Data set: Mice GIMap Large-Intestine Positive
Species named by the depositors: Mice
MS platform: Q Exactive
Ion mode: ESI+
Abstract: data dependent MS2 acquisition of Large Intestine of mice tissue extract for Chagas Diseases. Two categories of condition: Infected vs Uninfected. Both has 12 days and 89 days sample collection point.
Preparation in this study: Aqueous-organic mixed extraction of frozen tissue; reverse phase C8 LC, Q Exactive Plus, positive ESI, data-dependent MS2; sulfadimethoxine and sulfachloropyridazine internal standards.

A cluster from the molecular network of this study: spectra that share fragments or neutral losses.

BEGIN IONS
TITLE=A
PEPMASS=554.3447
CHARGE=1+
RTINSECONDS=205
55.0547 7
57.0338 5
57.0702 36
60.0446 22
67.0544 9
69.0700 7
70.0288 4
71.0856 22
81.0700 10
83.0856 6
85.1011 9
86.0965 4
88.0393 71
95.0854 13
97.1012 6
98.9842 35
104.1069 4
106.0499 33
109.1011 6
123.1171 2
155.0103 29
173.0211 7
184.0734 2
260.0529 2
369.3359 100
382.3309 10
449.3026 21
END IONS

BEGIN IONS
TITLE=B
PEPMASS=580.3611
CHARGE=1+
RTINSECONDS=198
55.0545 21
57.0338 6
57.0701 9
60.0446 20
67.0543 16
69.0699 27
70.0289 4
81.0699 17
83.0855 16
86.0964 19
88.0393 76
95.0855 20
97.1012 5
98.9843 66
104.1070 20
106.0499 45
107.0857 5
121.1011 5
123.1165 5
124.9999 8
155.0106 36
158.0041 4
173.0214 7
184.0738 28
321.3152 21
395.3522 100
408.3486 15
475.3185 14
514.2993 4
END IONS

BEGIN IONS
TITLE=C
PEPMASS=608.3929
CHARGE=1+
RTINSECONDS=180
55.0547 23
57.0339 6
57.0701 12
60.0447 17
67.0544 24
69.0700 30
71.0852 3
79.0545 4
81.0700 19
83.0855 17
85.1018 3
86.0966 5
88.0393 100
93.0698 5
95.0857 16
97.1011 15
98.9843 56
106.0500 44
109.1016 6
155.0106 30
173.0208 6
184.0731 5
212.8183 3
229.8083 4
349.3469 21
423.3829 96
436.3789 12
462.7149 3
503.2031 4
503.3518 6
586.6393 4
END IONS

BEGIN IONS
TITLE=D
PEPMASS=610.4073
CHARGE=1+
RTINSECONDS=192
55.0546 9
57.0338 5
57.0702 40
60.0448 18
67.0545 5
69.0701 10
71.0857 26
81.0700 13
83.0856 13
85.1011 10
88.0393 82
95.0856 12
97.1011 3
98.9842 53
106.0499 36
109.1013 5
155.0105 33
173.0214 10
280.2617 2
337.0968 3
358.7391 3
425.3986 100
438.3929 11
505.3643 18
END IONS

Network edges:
D vs A: delta m/z 56.0626, +C4H8
C vs A: delta m/z 54.0482, +C4H6
B vs A: delta m/z 26.0164, +C2H2

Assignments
A: [M+H]+ of LPS 20:0, C26H52NO9P.
D: [M+H]+ of LPS 24:0, C30H60NO9P. (p = 0.95)
C: [M+H]+ of LPS 24:1, C30H58NO9P. (p = 0.96)
B: Likely formula C28H54NO9P ([M+H]+, ion C28H55NO9P+).
